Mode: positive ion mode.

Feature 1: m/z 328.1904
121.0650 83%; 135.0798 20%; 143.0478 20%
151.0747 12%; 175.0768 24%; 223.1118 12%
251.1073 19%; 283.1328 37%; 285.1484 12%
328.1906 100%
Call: Composition C20H26NO3+; not identified further. Retention 226 s.
Peak formulas, by exact mass: m/z 328.1906 C20H26NO3+ (precursor); m/z 285.1484 C18H21O3+ loss of C2H5N; m/z 283.1328 C18H19O3+ loss of C2H7N; m/z 251.1073 C17H15O2+ loss of C3H11NO; m/z 223.1118 C16H15O+; m/z 151.0747 C9H11O2+; m/z 143.0478 C10H7O+; m/z 135.0798 C9H11O+; m/z 121.0650 C8H9O+

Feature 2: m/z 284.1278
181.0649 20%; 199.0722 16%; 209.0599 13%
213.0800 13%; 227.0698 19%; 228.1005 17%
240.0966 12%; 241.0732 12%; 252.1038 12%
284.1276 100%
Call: C17H18NO3+; most likely C17H17NO3 as [M+H]+. No structure assigned. Retention 219 s.
Possible structures for C17H17NO3 [M+H]+ (probability): Morphinone, CN1CCC23c4c5ccc(O)c4OC2C(=O)C=CC3C1C5 0.47; Sinoracutine, COc1ccc2c(c1O)C13CCN(C)C1C(=O)C=C3C=C2 0.11; CN1CCC23C4=CCC(=O)C2Oc2c(O)ccc(c23)CC41 0.05; not listed 0.37
Peak formulas, by exact mass: m/z 284.1276 C17H18NO3+ (precursor); m/z 241.0732 C14H11NO3+•; m/z 228.1005 C14H14NO2+ loss of C3H4O; m/z 227.0698 C14H11O3+ loss of C3H7N; m/z 209.0599 C14H9O2+ loss of C3H9NO; m/z 181.0649 C13H9O+

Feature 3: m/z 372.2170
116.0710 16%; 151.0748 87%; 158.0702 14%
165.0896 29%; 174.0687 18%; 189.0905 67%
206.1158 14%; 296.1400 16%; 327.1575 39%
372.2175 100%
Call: Composition C22H30NO4+; not identified further. Retention 227 s.
Peak formulas, by exact mass: m/z 372.2175 C22H30NO4+ (precursor); m/z 327.1575 C20H23O4+ loss of C2H7N; m/z 296.1400 C19H20O3+•; m/z 189.0905 C12H13O2+; m/z 151.0748 C9H11O2+; m/z 116.0710 C5H10NO2+

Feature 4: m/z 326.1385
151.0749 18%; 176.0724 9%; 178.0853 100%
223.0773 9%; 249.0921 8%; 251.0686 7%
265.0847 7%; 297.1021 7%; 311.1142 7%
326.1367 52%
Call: C19H20NO4+; most likely C19H19NO4 as [M+H]+. No structure assigned. Retention 220 s.
Possible structures for C19H19NO4 [M+H]+ (probability): Cheilanthifoline, COc1cc2c(cc1O)C1Cc3ccc4c(c3CN1CC2)OCO4 0.24; HY-N5109, COc1cc2c(cc1O)CCN1Cc3c(ccc4c3OCO4)CC21 0.21; COc1cc2c(cc1O)C1Cc3c(cc4cc3OCO4)CN1CC2 0.04; COc1cc2c(cc1O)C1Cc3cc4c(cc3CN1CC2)OCO4 0.04; not listed 0.47
Peak formulas, by exact mass: m/z 326.1367 C19H20NO4+ (precursor); m/z 265.0847 C17H13O3+ loss of C2H7NO; m/z 251.0686 C16H11O3+ loss of C3H9NO; m/z 178.0853 C10H12NO2+; m/z 151.0749 C9H11O2+

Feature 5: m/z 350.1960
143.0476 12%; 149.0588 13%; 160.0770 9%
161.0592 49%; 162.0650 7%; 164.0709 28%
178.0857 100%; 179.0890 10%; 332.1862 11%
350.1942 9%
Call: No annotation. Retention 226 s.

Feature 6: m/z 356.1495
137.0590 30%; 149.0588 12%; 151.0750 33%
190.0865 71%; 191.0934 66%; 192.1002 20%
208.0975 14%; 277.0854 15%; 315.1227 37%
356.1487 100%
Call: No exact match. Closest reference: 3-methyl-8,10,20,22-tetraoxa-3-azapentacyclo[15.7.0.0,.0,.0,]tetracosa-1(17),5,7(11),12,18,23-hexaen-14-one, CN1Cc2cc3c(cc2CCC(=O)c2cc4c(cc2C1)OCO4)OCO3 ([M+H]+ 354.1336), shifted by +2.0157 (+H2). 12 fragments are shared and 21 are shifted. So [M+H]+ of C20H21NO5. Reads as two more hydrogens (a reduced form). Treat the relationship as a lead only. Retention 219 s.
Peak formulas, by exact mass: m/z 356.1487 C20H22NO5+ (precursor); m/z 277.0854 C18H13O3+ loss of C2H9NO2; m/z 191.0934 C11H13NO2+•; m/z 190.0865 C11H12NO2+; m/z 151.0750 C9H11O2+; m/z 149.0588 C9H9O2+; m/z 137.0590 C8H9O2+

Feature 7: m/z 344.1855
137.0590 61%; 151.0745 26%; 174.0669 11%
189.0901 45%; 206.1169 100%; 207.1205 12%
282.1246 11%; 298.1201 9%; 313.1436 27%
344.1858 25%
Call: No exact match. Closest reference: Laudanosine, COc1ccc(CC2c3cc(OC)c(OC)cc3CCN2C)cc1OC ([M+H]+ 358.2013), shifted by -14.0157 (-CH2). (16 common, 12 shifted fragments) Ion C20H26NO4+, neutral C20H25NO4. Suggests one CH2 fewer (demethylated form or lower homolog). The link is tentative. Retention 226 s.
Peak formulas, by exact mass: m/z 344.1858 C20H26NO4+ (precursor); m/z 313.1436 C19H21O4+ loss of CH5N; m/z 282.1246 C18H18O3+•; m/z 206.1169 C12H16NO2+; m/z 189.0901 C12H13O2+; m/z 174.0669 C11H10O2+•; m/z 151.0745 C9H11O2+; m/z 137.0590 C8H9O2+

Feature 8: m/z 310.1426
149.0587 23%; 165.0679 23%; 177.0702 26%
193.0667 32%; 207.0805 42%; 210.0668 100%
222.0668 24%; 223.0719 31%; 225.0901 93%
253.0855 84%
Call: Composition C19H20NO3+; not identified further. Retention 218 s.
Peak formulas, by exact mass: m/z 253.0855 C16H13O3+ loss of C3H7N; m/z 225.0901 C15H13O2+ loss of C4H7NO; m/z 222.0668 C15H10O2+•; m/z 210.0668 C14H10O2+•; m/z 207.0805 C15H11O+; m/z 177.0702 C14H9+; m/z 149.0587 C9H9O2+

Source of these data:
Source given for the study: food metagenome
Mass spectrometer: maXis
Study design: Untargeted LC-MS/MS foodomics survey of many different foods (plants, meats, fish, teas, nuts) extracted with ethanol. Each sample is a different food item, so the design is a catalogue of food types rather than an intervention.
Food type: Poppy_seeds
Method: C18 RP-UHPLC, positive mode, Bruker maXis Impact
Material: poppy seeds
Setting: food
Extract: ethanol
Dataset: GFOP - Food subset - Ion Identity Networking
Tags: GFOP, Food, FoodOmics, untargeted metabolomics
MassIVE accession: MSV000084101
